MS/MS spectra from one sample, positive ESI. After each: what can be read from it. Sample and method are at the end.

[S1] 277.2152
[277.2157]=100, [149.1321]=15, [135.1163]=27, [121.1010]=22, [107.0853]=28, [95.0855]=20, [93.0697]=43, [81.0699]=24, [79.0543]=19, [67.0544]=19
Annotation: Composition C18H29O2+; not identified further. (p = 1.00). Retention time: 335 s.
Peak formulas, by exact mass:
  67.0544 C5H7+
  79.0543 C6H7+
  81.0699 C6H9+
  93.0697 C7H9+
  95.0855 C7H11+
  107.0853 C8H11+
  121.1010 C9H13+
  135.1163 C10H15+
  149.1321 C11H17+
  277.2157 C18H29O2+ (precursor)

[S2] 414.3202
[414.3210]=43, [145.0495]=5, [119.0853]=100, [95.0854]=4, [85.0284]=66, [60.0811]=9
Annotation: [M+H]+ of CAR 16:1;O, C23H43NO5 (rule-based lipid annotation). Only the carbons, unsaturation and extra oxygens of the chain are known. Retention time: 337 s.
Peak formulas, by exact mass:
  60.0811 C3H10N+
  85.0284 C4H5O2+
  95.0854 C7H11+
  119.0853 C9H11+
  145.0495 C6H9O4+
  414.3210 C23H44NO5+ (precursor)

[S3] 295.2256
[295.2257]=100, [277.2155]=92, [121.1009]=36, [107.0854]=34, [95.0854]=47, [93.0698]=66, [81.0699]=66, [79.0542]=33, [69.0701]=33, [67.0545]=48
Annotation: Composition C18H31O3+; not identified further. (p = 1.00). Retention time: 337 s.
Peak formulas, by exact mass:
  67.0545 C5H7+
  69.0701 C5H9+
  79.0542 C6H7+
  81.0699 C6H9+
  93.0698 C7H9+
  95.0854 C7H11+
  107.0854 C8H11+
  121.1009 C9H13+
  277.2155 C18H29O2+ (loss of H2O)
  295.2257 C18H31O3+ (precursor)

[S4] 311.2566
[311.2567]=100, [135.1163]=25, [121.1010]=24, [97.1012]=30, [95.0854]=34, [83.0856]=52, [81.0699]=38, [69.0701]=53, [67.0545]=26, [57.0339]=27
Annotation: Composition C19H35O3+; not identified further. May be an in-source fragment. (p = 1.00). Retention time: 340 s.
Peak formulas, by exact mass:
  57.0339 C3H5O+
  67.0545 C5H7+
  69.0701 C5H9+
  81.0699 C6H9+
  83.0856 C6H11+
  95.0854 C7H11+
  97.1012 C7H13+
  121.1010 C9H13+
  135.1163 C10H15+
  311.2567 C19H35O3+ (precursor)

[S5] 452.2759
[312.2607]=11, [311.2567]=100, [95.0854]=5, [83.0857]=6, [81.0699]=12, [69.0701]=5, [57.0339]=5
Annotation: Lipid: LPE 16:1 (C21H42NO7P, [M+H]+). Retention time: 341 s.
Peak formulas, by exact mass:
  57.0339 C3H5O+
  69.0701 C5H9+
  81.0699 C6H9+
  83.0857 C6H11+
  95.0854 C7H11+
  311.2567 C19H35O3+

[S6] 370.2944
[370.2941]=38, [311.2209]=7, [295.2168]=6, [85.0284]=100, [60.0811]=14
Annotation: Fragments are those of a acylcarnitine. Mass fits CAR 14:1, C21H39NO4, as [M+H]+. Retention time: 341 s.
Peak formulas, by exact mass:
  60.0811 C3H10N+
  85.0284 C4H5O2+
  311.2209 C18H31O4+ (loss of C3H9N)
  370.2941 C21H40NO4+ (precursor)

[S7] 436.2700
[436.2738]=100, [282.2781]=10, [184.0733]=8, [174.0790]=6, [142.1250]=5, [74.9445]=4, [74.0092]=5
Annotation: Unassigned. Retention time: 343 s.

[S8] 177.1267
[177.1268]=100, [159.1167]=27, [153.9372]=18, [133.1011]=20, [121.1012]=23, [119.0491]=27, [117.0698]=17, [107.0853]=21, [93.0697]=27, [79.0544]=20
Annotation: Composition C12H17O+; not identified further. May be an in-source fragment. (p = 1.00). Retention time: 345 s.
Peak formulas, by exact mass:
  79.0544 C6H7+ (loss of C6H10O)
  93.0697 C7H9+ (loss of C5H8O)
  107.0853 C8H11+ (loss of C4H6O)
  117.0698 C9H9+ (loss of C3H8O)
  119.0491 C8H7O+ (loss of C4H10)
  121.1012 C9H13+ (loss of C3H4O)
  133.1011 C10H13+ (loss of C2H4O)
  159.1167 C12H15+ (loss of H2O)
  177.1268 C12H17O+ (precursor)

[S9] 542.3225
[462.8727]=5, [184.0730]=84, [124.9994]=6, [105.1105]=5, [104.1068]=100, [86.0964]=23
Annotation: [M+H]+ of LPC 20:5, C28H48NO7P (rule-based lipid annotation). Retention time: 346 s.
Peak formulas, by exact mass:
  86.0964 C5H12N+
  104.1068 C5H14NO+
  124.9994 C2H6O4P+
  184.0730 C5H15NO4P+

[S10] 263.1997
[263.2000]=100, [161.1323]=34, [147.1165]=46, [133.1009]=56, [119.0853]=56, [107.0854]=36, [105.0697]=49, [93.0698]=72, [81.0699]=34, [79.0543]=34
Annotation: Composition C17H27O2+; not identified further. (p = 1.00). Retention time: 346 s.
Peak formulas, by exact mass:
  79.0543 C6H7+
  81.0699 C6H9+
  93.0698 C7H9+
  105.0697 C8H9+
  107.0854 C8H11+
  119.0853 C9H11+
  133.1009 C10H13+
  147.1165 C11H15+
  161.1323 C12H17+
  263.2000 C17H27O2+ (precursor)

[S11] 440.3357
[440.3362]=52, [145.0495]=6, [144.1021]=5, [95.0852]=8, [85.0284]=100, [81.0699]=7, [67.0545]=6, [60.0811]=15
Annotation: acylcarnitine; CAR 18:2;O; C25H45NO5; [M+H]+. Retention time: 347 s.
Peak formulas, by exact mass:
  60.0811 C3H10N+
  67.0545 C5H7+
  81.0699 C6H9+
  85.0284 C4H5O2+
  95.0852 C7H11+
  144.1021 C7H14NO2+
  145.0495 C6H9O4+
  440.3362 C25H46NO5+ (precursor)

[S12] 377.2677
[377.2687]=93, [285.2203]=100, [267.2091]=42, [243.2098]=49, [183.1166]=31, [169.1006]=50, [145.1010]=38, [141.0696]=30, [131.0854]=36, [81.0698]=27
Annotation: Composition C23H37O4+; not identified further. (p = 0.99). Retention time: 351 s.
Peak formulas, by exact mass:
  81.0698 C6H9+
  131.0854 C10H11+
  141.0696 C11H9+
  145.1010 C11H13+
  169.1006 C13H13+
  183.1166 C14H15+
  243.2098 C18H27+
  285.2203 C20H29O+ (loss of C3H8O3)
  377.2687 C23H37O4+ (precursor)

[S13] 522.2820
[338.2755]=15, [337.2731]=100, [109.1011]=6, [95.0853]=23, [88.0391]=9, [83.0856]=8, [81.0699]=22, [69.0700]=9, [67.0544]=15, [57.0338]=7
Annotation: Composition C24H45NO9P+; not identified further. (p = 0.99). Retention time: 352 s.
Peak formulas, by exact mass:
  57.0338 C3H5O+
  67.0544 C5H7+
  69.0700 C5H9+
  81.0699 C6H9+
  83.0856 C6H11+
  88.0391 C3H6NO2+
  95.0853 C7H11+
  109.1011 C8H13+
  337.2731 C21H37O3+

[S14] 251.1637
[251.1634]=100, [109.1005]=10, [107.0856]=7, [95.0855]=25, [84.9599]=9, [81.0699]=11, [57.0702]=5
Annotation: Composition C15H23O3+; not identified further. (p = 0.99). Retention time: 352 s.
Peak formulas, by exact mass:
  57.0702 C4H9+
  81.0699 C6H9+
  95.0855 C7H11+
  107.0856 C8H11+
  109.1005 C8H13+
  251.1634 C15H23O3+ (precursor)
Chance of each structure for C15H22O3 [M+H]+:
  0.09 CC1=CC(CC2=CC(=O)OC2O)C(C(C)C)CC1
  0.07 Blennin C, CC(CC1=C(CO)COC1=O)C1=CCC(C)(C)C1
  0.84 something else

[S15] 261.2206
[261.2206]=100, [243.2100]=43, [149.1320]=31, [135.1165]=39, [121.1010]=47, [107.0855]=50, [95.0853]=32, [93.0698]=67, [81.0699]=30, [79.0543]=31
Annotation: Composition C18H29O+; not identified further. (p = 1.00). Retention time: 353 s.
Peak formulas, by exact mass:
  79.0543 C6H7+
  81.0699 C6H9+
  93.0698 C7H9+
  95.0853 C7H11+
  107.0855 C8H11+
  121.1010 C9H13+
  135.1165 C10H15+
  149.1320 C11H17+
  243.2100 C18H27+ (loss of H2O)
  261.2206 C18H29O+ (precursor)

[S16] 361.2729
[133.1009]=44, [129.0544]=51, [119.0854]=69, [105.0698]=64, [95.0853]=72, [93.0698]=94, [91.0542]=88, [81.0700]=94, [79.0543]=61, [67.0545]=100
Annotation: Composition C23H37O3+; not identified further. (p = 1.00). Retention time: 354 s.
Peak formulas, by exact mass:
  67.0545 C5H7+
  79.0543 C6H7+
  81.0700 C6H9+
  91.0542 C7H7+
  93.0698 C7H9+
  95.0853 C7H11+
  105.0698 C8H9+
  119.0854 C9H11+
  129.0544 C6H9O3+
  133.1009 C10H13+

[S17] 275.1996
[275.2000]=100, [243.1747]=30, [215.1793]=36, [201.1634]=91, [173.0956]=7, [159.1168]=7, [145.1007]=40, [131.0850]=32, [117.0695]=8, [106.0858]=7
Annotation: Composition C18H27O2+; not identified further. (p = 0.99). Retention time: 354 s.
Peak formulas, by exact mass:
  117.0695 C9H9+
  131.0850 C10H11+
  145.1007 C11H13+
  159.1168 C12H15+
  173.0956 C12H13O+
  201.1634 C15H21+ (loss of C3H6O2)
  215.1793 C16H23+ (loss of C2H4O2)
  243.1747 C17H23O+ (loss of CH4O)
  275.2000 C18H27O2+ (precursor)

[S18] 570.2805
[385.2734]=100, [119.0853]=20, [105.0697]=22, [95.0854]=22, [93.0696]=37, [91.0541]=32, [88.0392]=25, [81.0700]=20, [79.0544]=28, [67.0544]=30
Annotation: C28H44NO9P, [M+H]+: LPS 22:6 or an isomer (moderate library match). Retention time: 354 s.
Peak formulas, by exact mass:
  91.0541 C7H7+
  93.0696 C7H9+
  95.0854 C7H11+
  105.0697 C8H9+
  119.0853 C9H11+
  385.2734 C25H37O3+

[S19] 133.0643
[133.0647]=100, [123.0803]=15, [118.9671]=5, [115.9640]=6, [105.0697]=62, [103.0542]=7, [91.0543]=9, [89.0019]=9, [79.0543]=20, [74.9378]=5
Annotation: Composition C9H9O+; not identified further. (p = 1.00). Retention time: 355 s.
Peak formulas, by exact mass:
  79.0543 C6H7+ (loss of C3H2O)
  91.0543 C7H7+ (loss of C2H2O)
  103.0542 C8H7+ (loss of CH2O)
  105.0697 C8H9+ (loss of CO)
  133.0647 C9H9O+ (precursor)

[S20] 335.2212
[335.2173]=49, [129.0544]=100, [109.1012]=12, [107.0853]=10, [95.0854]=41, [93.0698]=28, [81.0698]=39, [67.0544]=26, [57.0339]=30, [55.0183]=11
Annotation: Composition C20H31O4+; not identified further. (p = 0.99). Retention time: 355 s.
Peak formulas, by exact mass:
  55.0183 C3H3O+
  57.0339 C3H5O+
  67.0544 C5H7+
  81.0698 C6H9+
  93.0698 C7H9+
  95.0854 C7H11+
  107.0853 C8H11+
  109.1012 C8H13+
  129.0544 C6H9O3+
  335.2173 C20H31O4+ (precursor)

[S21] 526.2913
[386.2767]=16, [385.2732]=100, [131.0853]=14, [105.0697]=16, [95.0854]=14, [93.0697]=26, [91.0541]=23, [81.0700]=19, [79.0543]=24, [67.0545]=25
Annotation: lysophosphatidylethanolamine; LPE 22:6; C27H44NO7P; [M+H]+. The chain is known only by its carbons and double bonds. Retention time: 357 s.
Peak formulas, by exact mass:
  67.0545 C5H7+
  79.0543 C6H7+
  81.0700 C6H9+
  91.0541 C7H7+
  93.0697 C7H9+
  95.0854 C7H11+
  105.0697 C8H9+
  131.0853 C10H11+
  385.2732 C25H37O3+

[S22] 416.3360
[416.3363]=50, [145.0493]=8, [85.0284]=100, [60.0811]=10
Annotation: Fragments are those of a acylcarnitine. Mass fits CAR 16:0;O, C23H45NO5, as [M+H]+. Retention time: 358 s.
Peak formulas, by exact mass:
  60.0811 C3H10N+
  85.0284 C4H5O2+
  145.0493 C6H9O4+
  416.3363 C23H46NO5+ (precursor)

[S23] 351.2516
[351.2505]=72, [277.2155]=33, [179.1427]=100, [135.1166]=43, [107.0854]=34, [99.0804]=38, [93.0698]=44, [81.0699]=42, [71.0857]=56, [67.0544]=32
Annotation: Composition C21H35O4+; not identified further. (p = 1.00). Retention time: 359 s.
Peak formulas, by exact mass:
  67.0544 C5H7+
  71.0857 C5H11+
  81.0699 C6H9+
  93.0698 C7H9+
  99.0804 C6H11O+
  107.0854 C8H11+
  135.1166 C10H15+
  179.1427 C12H19O+
  277.2155 C18H29O2+ (loss of C3H6O2)
  351.2505 C21H35O4+ (precursor)

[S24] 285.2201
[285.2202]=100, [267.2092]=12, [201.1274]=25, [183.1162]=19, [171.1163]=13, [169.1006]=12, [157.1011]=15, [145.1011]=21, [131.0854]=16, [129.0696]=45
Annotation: Composition C20H29O+; not identified further. (p = 1.00). Retention time: 361 s.
Peak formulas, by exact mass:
  129.0696 C10H9+
  131.0854 C10H11+
  145.1011 C11H13+
  157.1011 C12H13+
  169.1006 C13H13+
  171.1163 C13H15+
  183.1162 C14H15+
  201.1274 C14H17O+ (loss of C6H12)
  285.2202 C20H29O+ (precursor)

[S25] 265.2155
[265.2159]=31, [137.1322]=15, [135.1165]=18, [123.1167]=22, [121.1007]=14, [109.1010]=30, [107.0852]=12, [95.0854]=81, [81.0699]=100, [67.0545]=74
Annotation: Composition C17H29O2+; not identified further. (p = 1.00). Retention time: 361 s.
Peak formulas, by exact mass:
  67.0545 C5H7+
  81.0699 C6H9+
  95.0854 C7H11+
  107.0852 C8H11+
  109.1010 C8H13+
  121.1007 C9H13+
  123.1167 C9H15+
  135.1165 C10H15+
  137.1322 C10H17+
  265.2159 C17H29O2+ (precursor)

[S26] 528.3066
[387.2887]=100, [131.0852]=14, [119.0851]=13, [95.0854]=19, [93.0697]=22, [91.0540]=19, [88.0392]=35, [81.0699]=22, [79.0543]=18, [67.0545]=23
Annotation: Lipid: LPE 22:5 (C27H46NO7P, [M+H]+). Retention time: 364 s.
Peak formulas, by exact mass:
  67.0545 C5H7+
  79.0543 C6H7+
  81.0699 C6H9+
  88.0392 C3H6NO2+
  91.0540 C7H7+
  93.0697 C7H9+
  95.0854 C7H11+
  119.0851 C9H11+
  131.0852 C10H11+
  387.2887 C25H39O3+

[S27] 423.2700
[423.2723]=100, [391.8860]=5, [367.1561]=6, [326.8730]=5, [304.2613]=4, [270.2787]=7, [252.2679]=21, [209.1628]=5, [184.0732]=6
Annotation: Unassigned. Retention time: 364 s.

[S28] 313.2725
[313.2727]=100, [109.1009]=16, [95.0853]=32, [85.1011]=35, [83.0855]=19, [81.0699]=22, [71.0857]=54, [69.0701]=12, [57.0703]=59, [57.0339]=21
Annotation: Composition C19H37O3+; not identified further. Class: Glycerolipids. (p = 1.00). Retention time: 364 s.
Peak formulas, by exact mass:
  57.0339 C3H5O+
  57.0703 C4H9+
  69.0701 C5H9+
  71.0857 C5H11+
  81.0699 C6H9+
  83.0855 C6H11+
  85.1011 C6H13+
  95.0853 C7H11+
  109.1009 C8H13+
  313.2727 C19H37O3+ (precursor)

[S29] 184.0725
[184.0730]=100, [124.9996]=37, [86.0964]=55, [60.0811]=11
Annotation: Composition C5H15NO4P+; not identified further. (p = 1.00). Retention time: 366 s.
Peak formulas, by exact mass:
  60.0811 C3H10N+
  86.0964 C5H12N+ (loss of H3PO4)
  124.9996 C2H6O4P+ (loss of C3H9N)
  184.0730 C5H15NO4P+ (precursor)

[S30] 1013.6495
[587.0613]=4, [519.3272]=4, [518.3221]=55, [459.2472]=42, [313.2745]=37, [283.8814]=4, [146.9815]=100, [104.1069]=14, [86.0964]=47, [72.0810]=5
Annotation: Composition C48H100N2NaO14P2+; not identified further. Class: Glycerophospholipids. (p = 0.99). Retention time: 367 s.
Peak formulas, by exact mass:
  72.0810 C4H10N+
  86.0964 C5H12N+
  104.1069 C5H14NO+
  146.9815 C2H5NaO4P+

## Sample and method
Species: Mus musculus
Acquired on: Q Exactive
Preparation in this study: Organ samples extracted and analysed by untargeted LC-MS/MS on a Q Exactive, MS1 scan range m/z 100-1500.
This injection: sex: female
Title: ABX 3D Mouse Plates 22-28
